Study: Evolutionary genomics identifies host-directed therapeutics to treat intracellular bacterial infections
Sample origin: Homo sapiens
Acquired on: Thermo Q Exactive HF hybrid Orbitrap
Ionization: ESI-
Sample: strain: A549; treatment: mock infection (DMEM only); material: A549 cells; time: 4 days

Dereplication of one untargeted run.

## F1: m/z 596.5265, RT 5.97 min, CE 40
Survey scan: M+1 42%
Top (above 50% of base peak): 59.0125	536.5054 [C34H66NO3- (loss of C2H4O2)]. High (15-50%): 237.2220 [C16H29O-]	280.2647 [C18H34NO-]. Mid (4-15%): 254.2498	255.2327 [C16H31O2-]	263.2376 [C18H31O-]	301.7846. Low (below 4%): 296.2601.
Annotation: The ion is C36H70NO5-. Likely class: Sphingolipids.

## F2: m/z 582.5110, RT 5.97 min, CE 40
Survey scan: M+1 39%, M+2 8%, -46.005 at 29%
Top (above 50% of base peak): 536.5043 [C34H66NO3- (loss of CH2O2)]. High (15-50%): 237.2227 [C16H29O-]	280.2637 [C18H34NO-]	301.7746. Mid (4-15%): 88.9387	254.2485 [C16H32NO-]	266.0846	301.8170.
Annotation: The ion is C35H68NO5-.

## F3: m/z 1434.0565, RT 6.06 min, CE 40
Top (above 50% of base peak): 281.2489 [C18H33O2-]	716.5256	717.5292. High (15-50%): 253.2171 [C16H29O2-]	255.2327 [C16H31O2-]	282.2528. Mid (4-15%): 140.0106	196.0375 [C5H11NO5P-]	254.2212	256.2367	283.2646 [C18H35O2-]	284.2690	301.7714	301.8122	446.9306	452.2805 [C28H38NO4-]. Low (below 4%): 235.9952.
Annotation: The ion is C78H151N2O16P2-. This ion alone may not settle the call.

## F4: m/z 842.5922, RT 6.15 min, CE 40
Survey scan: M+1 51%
Top (above 50% of base peak): 78.9578	152.9949 [C3H6O5P-]	365.3425 [C24H45O2-]	755.5617. High (15-50%): 253.2183	283.2648 [C18H35O2-]	337.3116 [C22H41O2-]	501.3353 [C27H50O6P-]. Mid (4-15%): 96.9685	281.2482 [C18H33O2-]	301.7732	301.8102	335.2927	389.2109 [C26H29O3-]	419.2596 [C28H35O3-]	473.3044 [C25H46O6P-]	491.3124 [C25H48O7P-]	519.3504	842.5903 [C46H85NO10P- (precursor)]. Low (below 4%): 140.1768	279.1251	417.2384	561.1303.
Annotation: PS 40:2, C46H86NO10P, [M-H]-; phosphatidylserine by its class-specific fragments. Sum composition; the individual chains are not resolved.

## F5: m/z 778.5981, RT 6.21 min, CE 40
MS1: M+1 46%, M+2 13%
Top (above 50% of base peak): 255.2328 [C16H31O2-]. High (15-50%): 59.0126	704.5599 [C39H79NO7P- (loss of C3H6O2)]. Mid (4-15%): 78.9579	301.7912	466.3325.
Annotation: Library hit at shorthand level: PC O-32:0 | C40H82NO7P | [M+CH3COO]-. Class: ether phosphatidylcholine.

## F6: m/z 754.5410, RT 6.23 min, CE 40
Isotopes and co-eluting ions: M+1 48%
Top (above 50% of base peak): 281.2493 [C18H33O2-]	291.2328 [C19H31O2-]. High (15-50%): 78.9576	283.2633 [C18H35O2-]	301.7696	301.8141	305.2482 [C20H33O2-]	754.5445 [C42H77NO8P- (precursor)]. Mid (4-15%): 140.0109 [C2H7NO4P-]	196.0388 [C5H11NO5P-]	269.2489 [C17H33O2-]	341.0194	343.8882	519.7347.
Annotation: Fragments are those of a phosphatidylethanolamine. Mass fits PE 18:0_19:3, C42H78NO8P, as [M-H]-.

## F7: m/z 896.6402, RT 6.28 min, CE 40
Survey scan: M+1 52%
Top (above 50% of base peak): 281.2484 [C18H33O2-]	333.2806 [C22H37O2-]	822.6088. High (15-50%): 78.9575	188.2230	301.7823	305.2487 [C20H33O2-]. Mid (4-15%): 75.0147	337.8275.
Annotation: [M+CH3COO]- of PC 40:4, C48H88NO8P.

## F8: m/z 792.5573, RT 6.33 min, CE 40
Top (above 50% of base peak): 282.2525	283.2636 [C18H35O2-]	329.2482 [C22H33O2-]	732.5829. High (15-50%): 78.9580	281.2484 [C18H33O2-]	285.2595 [C21H33-]	792.5544 [C45H79NO8P- (precursor)]. Mid (4-15%): 59.0129 [C2H3O2-]	76.0430	113.8963	116.0526	140.0112 [C2H7NO4P-]	195.8436	196.0385 [C5H11NO5P-]	253.2173 [C16H29O2-]	255.2332 [C16H31O2-]	301.7888	372.3809	480.3087 [C23H47NO7P-].
Annotation: Likely formula C45H80NO8P ([M-H]-, ion C45H79NO8P-).
